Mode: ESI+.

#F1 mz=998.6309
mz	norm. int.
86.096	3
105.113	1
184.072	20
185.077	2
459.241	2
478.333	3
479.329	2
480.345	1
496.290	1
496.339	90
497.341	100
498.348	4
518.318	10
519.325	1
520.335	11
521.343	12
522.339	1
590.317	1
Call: Unknown.

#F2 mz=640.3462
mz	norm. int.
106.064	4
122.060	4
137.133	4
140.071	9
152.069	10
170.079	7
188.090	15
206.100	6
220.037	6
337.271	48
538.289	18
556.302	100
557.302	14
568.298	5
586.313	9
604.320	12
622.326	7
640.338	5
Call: C29H55NO12P+; most likely C29H54NO12P as [M+H]+. No structure assigned. Likely class: Glycerophospholipids. (p = 0.94).
Peak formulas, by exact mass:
- 640.338 C29H55NO12P+ (precursor)
- 604.320 C29H51NO10P+ (loss of 2 H2O)
- 586.313 C29H49NO9P+ (loss of 3 H2O)
- 556.302 C28H47NO8P+ (loss of CH8O4)
- 538.289 C28H45NO7P+
- 337.271 C21H37O3+
- 206.100 C8H16NO5+
- 188.090 C8H14NO4+
- 152.069 C8H10NO2+
- 140.071 C7H10NO2+
Candidates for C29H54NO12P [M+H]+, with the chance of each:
- CCCCCC=CCC=CCCCCCCCC(=O)OCC(O)COP(=O)(O)OCCNCC1(O)OCC(O)C(O)C1O: 0.44
- CCCCCC=CCC=CCCCCCCCC(=O)OC(CO)COP(=O)(O)OCCNCC1(O)OCC(O)C(O)C1O: 0.27
- Hexosyl LPE 18:2, CCCCCC=CCC=CCCCCCCCC(=O)OC(CO)COP(=O)(O)OCCNC1OC(CO)C(O)C(O)C1O: 0.06
- other: 0.23

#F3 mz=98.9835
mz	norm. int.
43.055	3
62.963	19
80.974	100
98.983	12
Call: Ion formula H4O4P+; adduct and structure open. Possibly formed in the source. (p = 0.90).
Peak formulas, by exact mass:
- 98.983 H4O4P+ (precursor)
- 80.974 H2O3P+ (loss of H2O)

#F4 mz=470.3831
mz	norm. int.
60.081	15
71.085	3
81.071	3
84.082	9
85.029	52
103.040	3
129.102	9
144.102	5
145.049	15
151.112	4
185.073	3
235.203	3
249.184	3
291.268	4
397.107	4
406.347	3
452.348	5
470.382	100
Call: CAR 20:1;O, C27H51NO5, [M+H]+; acylcarnitine by its class-specific fragments.
Peak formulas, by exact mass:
- 470.382 C27H52NO5+ (precursor)
- 291.268 C20H35O+
- 249.184 C16H25O2+
- 151.112 C10H15O+
- 145.049 C6H9O4+
- 144.102 C7H14NO2+
- 103.040 C4H7O3+
- 85.029 C4H5O2+
- 81.071 C6H9+
- 71.085 C5H11+
- 60.081 C3H10N+

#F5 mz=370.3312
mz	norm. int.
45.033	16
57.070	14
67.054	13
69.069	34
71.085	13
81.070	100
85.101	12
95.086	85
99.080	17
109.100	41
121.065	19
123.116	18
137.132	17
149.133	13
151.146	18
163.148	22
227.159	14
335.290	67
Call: Ion formula C22H44NO3+; adduct and structure open. (p = 0.97).
Peak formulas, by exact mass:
- 163.148 C12H19+
- 149.133 C11H17+
- 137.132 C10H17+
- 123.116 C9H15+
- 121.065 C8H9O+
- 109.100 C8H13+
- 99.080 C6H11O+
- 95.086 C7H11+
- 85.101 C6H13+
- 81.070 C6H9+
- 71.085 C5H11+
- 69.069 C5H9+
- 67.054 C5H7+
- 57.070 C4H9+
- 45.033 C2H5O+

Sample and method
Sample origin: Homo sapiens
Instrument: 6545 Q-TOF LC/MS
Title: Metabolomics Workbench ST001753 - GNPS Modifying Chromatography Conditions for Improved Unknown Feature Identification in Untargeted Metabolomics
Tags: GNPS
